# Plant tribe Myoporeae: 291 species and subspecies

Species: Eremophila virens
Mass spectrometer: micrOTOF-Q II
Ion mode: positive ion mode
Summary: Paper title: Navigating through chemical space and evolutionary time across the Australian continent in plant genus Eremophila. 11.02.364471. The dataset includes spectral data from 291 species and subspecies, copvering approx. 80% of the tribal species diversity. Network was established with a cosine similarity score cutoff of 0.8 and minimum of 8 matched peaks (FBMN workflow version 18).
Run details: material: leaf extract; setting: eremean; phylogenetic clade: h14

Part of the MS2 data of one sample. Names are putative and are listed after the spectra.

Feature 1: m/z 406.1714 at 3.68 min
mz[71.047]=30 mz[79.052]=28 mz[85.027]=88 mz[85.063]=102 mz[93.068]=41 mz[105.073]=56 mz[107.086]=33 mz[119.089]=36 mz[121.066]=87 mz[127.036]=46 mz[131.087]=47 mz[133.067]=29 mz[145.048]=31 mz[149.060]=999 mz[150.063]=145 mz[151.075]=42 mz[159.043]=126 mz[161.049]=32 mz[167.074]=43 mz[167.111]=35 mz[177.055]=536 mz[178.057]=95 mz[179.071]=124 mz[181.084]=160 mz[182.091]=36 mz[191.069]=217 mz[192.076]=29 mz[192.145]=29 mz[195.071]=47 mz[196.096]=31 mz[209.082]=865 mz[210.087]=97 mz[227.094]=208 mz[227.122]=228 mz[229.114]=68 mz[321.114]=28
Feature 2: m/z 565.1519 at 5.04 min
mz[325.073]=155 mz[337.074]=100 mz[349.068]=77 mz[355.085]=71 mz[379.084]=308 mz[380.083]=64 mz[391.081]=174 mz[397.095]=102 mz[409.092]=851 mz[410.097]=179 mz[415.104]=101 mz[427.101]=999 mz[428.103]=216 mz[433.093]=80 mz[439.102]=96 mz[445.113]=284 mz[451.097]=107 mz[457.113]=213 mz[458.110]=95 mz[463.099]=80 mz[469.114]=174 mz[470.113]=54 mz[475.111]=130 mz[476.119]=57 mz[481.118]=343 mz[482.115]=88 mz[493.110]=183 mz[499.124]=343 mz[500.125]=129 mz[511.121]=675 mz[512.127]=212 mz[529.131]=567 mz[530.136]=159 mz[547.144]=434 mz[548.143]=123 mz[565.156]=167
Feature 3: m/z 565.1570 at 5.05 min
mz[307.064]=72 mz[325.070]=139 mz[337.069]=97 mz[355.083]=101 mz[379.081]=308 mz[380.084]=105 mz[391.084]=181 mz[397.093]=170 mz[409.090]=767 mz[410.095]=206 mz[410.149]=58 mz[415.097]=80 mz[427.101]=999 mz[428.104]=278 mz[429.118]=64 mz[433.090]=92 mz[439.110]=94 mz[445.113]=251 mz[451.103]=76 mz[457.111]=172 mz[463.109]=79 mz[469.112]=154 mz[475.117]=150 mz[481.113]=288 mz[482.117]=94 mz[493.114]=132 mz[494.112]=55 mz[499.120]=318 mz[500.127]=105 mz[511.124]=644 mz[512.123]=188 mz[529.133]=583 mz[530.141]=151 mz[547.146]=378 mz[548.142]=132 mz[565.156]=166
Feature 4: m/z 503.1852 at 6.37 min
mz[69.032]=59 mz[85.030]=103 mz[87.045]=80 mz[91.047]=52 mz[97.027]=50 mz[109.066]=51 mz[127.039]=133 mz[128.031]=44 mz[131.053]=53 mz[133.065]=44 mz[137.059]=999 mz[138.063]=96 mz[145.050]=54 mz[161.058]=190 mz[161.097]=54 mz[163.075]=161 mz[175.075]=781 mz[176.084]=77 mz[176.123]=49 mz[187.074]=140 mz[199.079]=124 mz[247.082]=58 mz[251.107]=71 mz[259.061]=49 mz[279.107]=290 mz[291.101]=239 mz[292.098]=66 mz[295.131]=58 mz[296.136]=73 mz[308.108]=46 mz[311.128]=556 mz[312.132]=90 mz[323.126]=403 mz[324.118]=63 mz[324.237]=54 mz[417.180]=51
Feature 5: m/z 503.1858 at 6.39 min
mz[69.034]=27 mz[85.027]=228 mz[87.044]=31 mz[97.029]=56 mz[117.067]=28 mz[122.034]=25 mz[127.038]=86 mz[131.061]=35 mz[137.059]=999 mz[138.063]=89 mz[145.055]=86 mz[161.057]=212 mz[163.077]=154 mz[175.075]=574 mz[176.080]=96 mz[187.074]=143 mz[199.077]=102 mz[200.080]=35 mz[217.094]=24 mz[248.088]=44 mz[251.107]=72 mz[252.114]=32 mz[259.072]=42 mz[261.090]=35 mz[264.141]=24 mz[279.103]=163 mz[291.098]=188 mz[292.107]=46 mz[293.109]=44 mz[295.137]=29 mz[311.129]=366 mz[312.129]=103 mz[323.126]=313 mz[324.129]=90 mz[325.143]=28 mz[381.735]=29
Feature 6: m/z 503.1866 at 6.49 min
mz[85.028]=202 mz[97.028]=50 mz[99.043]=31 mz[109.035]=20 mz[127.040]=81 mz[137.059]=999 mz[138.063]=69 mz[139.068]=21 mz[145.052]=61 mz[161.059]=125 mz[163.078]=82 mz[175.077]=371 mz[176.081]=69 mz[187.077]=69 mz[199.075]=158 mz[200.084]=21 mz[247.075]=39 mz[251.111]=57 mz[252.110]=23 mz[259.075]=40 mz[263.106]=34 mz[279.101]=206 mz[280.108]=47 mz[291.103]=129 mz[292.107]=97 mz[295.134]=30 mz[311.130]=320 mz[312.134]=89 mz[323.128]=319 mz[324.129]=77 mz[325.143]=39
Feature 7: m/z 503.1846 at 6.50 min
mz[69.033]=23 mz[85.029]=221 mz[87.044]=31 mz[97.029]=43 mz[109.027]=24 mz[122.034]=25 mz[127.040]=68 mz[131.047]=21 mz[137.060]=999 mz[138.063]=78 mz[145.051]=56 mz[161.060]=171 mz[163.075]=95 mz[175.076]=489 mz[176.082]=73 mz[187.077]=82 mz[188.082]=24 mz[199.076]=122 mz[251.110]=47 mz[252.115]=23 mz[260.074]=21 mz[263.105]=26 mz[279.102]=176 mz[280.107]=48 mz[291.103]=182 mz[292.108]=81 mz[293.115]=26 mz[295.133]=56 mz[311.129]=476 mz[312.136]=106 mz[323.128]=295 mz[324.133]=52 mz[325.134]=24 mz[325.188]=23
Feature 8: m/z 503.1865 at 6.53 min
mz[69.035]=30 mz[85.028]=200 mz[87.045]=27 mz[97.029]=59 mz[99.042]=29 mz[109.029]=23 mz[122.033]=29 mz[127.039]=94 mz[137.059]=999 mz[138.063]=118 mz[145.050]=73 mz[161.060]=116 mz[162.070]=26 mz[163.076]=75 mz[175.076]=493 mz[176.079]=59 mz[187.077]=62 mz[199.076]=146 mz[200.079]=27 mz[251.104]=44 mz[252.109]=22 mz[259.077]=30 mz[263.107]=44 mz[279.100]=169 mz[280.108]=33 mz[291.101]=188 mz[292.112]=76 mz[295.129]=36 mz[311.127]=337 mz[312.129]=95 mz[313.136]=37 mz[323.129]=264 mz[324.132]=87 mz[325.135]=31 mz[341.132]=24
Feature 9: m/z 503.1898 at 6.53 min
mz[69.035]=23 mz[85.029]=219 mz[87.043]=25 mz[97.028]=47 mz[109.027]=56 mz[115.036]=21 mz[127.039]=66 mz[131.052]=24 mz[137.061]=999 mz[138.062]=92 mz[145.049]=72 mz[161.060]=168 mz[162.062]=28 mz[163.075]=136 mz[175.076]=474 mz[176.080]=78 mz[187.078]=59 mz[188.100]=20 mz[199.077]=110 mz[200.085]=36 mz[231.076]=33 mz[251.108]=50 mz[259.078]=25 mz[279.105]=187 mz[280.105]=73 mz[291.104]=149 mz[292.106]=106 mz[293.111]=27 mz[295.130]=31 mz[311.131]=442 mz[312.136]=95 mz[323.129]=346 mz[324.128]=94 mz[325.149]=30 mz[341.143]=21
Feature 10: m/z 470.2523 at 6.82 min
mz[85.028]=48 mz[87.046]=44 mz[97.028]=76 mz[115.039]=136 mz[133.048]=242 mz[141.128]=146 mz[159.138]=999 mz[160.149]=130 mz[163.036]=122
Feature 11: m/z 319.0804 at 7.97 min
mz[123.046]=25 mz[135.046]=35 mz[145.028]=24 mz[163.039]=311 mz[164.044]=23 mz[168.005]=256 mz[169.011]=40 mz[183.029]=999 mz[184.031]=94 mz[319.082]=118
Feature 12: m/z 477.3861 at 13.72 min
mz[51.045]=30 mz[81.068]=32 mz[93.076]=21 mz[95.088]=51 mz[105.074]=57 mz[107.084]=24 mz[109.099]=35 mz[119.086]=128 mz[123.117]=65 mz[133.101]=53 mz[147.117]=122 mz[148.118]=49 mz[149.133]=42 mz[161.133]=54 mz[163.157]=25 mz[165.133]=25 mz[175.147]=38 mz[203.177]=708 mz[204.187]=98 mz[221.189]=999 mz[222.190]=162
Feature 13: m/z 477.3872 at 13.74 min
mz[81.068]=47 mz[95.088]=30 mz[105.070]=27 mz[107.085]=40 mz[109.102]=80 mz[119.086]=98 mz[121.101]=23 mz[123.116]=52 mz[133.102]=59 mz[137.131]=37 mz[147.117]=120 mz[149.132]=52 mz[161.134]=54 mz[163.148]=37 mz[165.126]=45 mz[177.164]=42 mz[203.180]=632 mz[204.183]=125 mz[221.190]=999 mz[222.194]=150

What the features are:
1 (406.1714): The ion is C17H28NO10+. Class: Prenol lipids.
Fragment ions: 85.027 C4H5O2+; 85.063 C5H9O+; 121.066 C8H9O+; 149.060 C9H9O2+; 151.075 C9H11O2+; 159.043 C10H7O2+; 177.055 C10H9O3+; 179.071 C10H11O3+; 181.084 C10H13O3+; 191.069 C11H11O3+; 209.082 C11H13O4+
2 (565.1519): Isoschaftoside, O=c1cc(-c2ccc(O)cc2)oc2c(C3OC(CO)C(O)C(O)C3O)c(O)c(C3OCC(O)C(O)C3O)c(O)c12 or a close isomer (C26H28O14, [M+H]+). Class: Flavonoids.
Structure candidates for C26H28O14 [M+H]+, most likely first: Isoschaftoside, O=c1cc(-c2ccc(O)cc2)oc2c(C3OC(CO)C(O)C(O)C3O)c(O)c(C3OCC(O)C(O)C3O)c(O)c12 0.28; Schaftoside, O=c1cc(-c2ccc(O)cc2)oc2c(C3OCC(O)C(O)C3O)c(O)c(C3OC(CO)C(O)C(O)C3O)c(O)c12 0.25; not listed 0.47
Fragment ions: 379.084 C14H19O12+; 427.101 C22H19O9+; 439.102 C23H19O9+; 445.113 C22H21O10+; 451.097 C24H19O9+; 457.113 C23H21O10+; 463.099 C25H19O9+; 469.114 C24H21O10+ (loss of C2H8O4); 475.111 C19H23O14+ (loss of C7H6); 481.118 C25H21O10+ (loss of CH8O4); 493.110 C26H21O10+ (loss of H8O4); 499.124 C25H23O11+ (loss of CH6O3); 511.121 C26H23O11+ (loss of 3 H2O); 529.131 C26H25O12+ (loss of 2 H2O); 547.144 C26H27O13+ (loss of H2O); 565.156 C26H29O14+ precursor
3 (565.1570): Isoschaftoside, O=c1cc(-c2ccc(O)cc2)oc2c(C3OC(CO)C(O)C(O)C3O)c(O)c(C3OCC(O)C(O)C3O)c(O)c12 or a close isomer (C26H28O14, [M+H]+). Class: Flavonoids.
Structure candidates for C26H28O14 [M+H]+, most likely first: Isoschaftoside, O=c1cc(-c2ccc(O)cc2)oc2c(C3OC(CO)C(O)C(O)C3O)c(O)c(C3OCC(O)C(O)C3O)c(O)c12 0.28; Schaftoside, O=c1cc(-c2ccc(O)cc2)oc2c(C3OCC(O)C(O)C3O)c(O)c(C3OC(CO)C(O)C(O)C3O)c(O)c12 0.25; not listed 0.47
Fragment ions: 307.064 C11H15O10+; 325.070 C18H13O6+; 337.069 C19H13O6+; 391.084 C15H19O12+; 415.097 C21H19O9+; 427.101 C22H19O9+; 429.118 C22H21O9+; 433.090 C24H17O8+; 439.110 C16H23O14+; 445.113 C22H21O10+; 457.111 C23H21O10+; 463.109 C18H23O14+; 469.112 C24H21O10+ (loss of C2H8O4); 481.113 C25H21O10+ (loss of CH8O4); 493.114 C26H21O10+ (loss of H8O4); 499.120 C25H23O11+ (loss of CH6O3); 511.124 C26H23O11+ (loss of 3 H2O); 529.133 C26H25O12+ (loss of 2 H2O); 547.146 C26H27O13+ (loss of H2O); 565.156 C26H29O14+ precursor
4 (503.1852): The ion is C26H31O10+.
Fragment ions: 69.032 C4H5O+; 85.030 C4H5O2+; 87.045 C4H7O2+; 97.027 C5H5O2+; 109.066 C7H9O+; 127.039 C6H7O3+; 133.065 C9H9O+; 137.059 C8H9O2+; 145.050 C6H9O4+; 161.058 C10H9O2+; 161.097 C11H13O+; 163.075 C10H11O2+; 175.075 C11H11O2+; 187.074 C12H11O2+; 199.079 C6H15O7+; 247.082 C10H15O7+; 251.107 C17H15O2+; 259.061 C14H11O5+; 279.107 C11H19O8+; 291.101 C19H15O3+; 295.131 C19H19O3+; 311.128 C19H19O4+; 323.126 C20H19O4+
5 (503.1858): The ion is C26H31O10+.
Fragment ions: 85.027 C4H5O2+; 97.029 C5H5O2+; 127.038 C6H7O3+; 137.059 C8H9O2+; 163.077 C10H11O2+; 175.075 C11H11O2+; 187.074 C12H11O2+; 199.077 C13H11O2+; 251.107 C17H15O2+; 259.072 C18H11O2+; 279.103 C18H15O3+; 291.098 C19H15O3+; 311.129 C19H19O4+; 323.126 C20H19O4+
6 (503.1866): The ion is C26H31O10+.
Fragment ions: 85.028 C4H5O2+; 97.028 C5H5O2+; 127.040 C6H7O3+; 137.059 C8H9O2+; 161.059 C10H9O2+; 175.077 C11H11O2+; 187.077 C12H11O2+; 199.075 C13H11O2+; 251.111 C10H19O7+; 259.075 C18H11O2+; 279.101 C18H15O3+; 291.103 C19H15O3+; 323.128 C20H19O4+
7 (503.1846): The ion is C26H31O10+.
Fragment ions: 85.029 C4H5O2+; 97.029 C5H5O2+; 127.040 C6H7O3+; 137.060 C8H9O2+; 145.051 C6H9O4+; 161.060 C10H9O2+; 163.075 C10H11O2+; 175.076 C11H11O2+; 187.077 C12H11O2+; 199.076 C13H11O2+; 251.110 C10H19O7+; 279.102 C18H15O3+; 291.103 C19H15O3+; 295.133 C19H19O3+; 311.129 C19H19O4+; 323.128 C20H19O4+
8 (503.1865): The ion is C26H31O10+.
Fragment ions: 85.028 C4H5O2+; 97.029 C5H5O2+; 127.039 C6H7O3+; 137.059 C8H9O2+; 145.050 C6H9O4+; 161.060 C10H9O2+; 163.076 C10H11O2+; 175.076 C11H11O2+; 187.077 C12H11O2+; 199.076 C13H11O2+; 251.104 C17H15O2+; 263.107 C18H15O2+; 279.100 C18H15O3+; 291.101 C19H15O3+; 311.127 C19H19O4+; 323.129 C20H19O4+
9 (503.1898): The ion is C26H31O10+.
Fragment ions: 85.029 C4H5O2+; 97.028 C5H5O2+; 109.027 C6H5O2+; 127.039 C6H7O3+; 137.061 C8H9O2+; 145.049 C6H9O4+; 161.060 C10H9O2+; 163.075 C10H11O2+; 175.076 C11H11O2+; 199.077 C13H11O2+; 251.108 C17H15O2+; 311.131 C12H23O9+; 323.129 C20H19O4+
10 (470.2523): Likely formula C20H36O11 ([M+NH4]+, ion C20H40NO11+). Class: Fatty Acyls.
Fragment ions: 85.028 C4H5O2+; 97.028 C5H5O2+; 115.039 C5H7O3+; 133.048 C5H9O4+; 141.128 C9H17O+; 159.138 C9H19O2+
11 (319.0804): Likely formula C16H14O7 ([M+H]+, ion C16H15O7+).
Structure candidates for C16H14O7 [M+H]+, most likely first: 5,7,2',5'-tetrahydroxy-6-methoxyflavanone, COc1c(O)cc2c(c1O)C(=O)CC(c1cc(O)ccc1O)O2 0.06; COc1c(O)cc2c(c1O)C(=O)CC(c1ccc(O)c(O)c1)O2 0.05; 8-Methoxyeriodictyol, COc1c(O)cc(O)c2c1OC(c1ccc(O)c(O)c1)CC2=O 0.03; not listed 0.86
Fragment ions: 163.039 C9H7O3+; 183.029 C8H7O5+; 319.082 C16H15O7+ precursor
12 (477.3861): The ion is C30H53O4+.
Fragment ions: 119.086 C9H11+; 123.117 C9H15+; 133.101 C10H13+; 147.117 C11H15+; 149.133 C11H17+; 161.133 C12H17+; 203.177 C15H23+; 221.189 C15H25O+
13 (477.3872): The ion is C30H53O4+.
Fragment ions: 81.068 C6H9+; 109.102 C8H13+; 119.086 C9H11+; 123.116 C9H15+; 133.102 C10H13+; 147.117 C11H15+; 149.132 C11H17+; 161.134 C12H17+; 165.126 C11H17O+; 177.164 C13H21+; 203.180 C15H23+; 221.190 C15H25O+
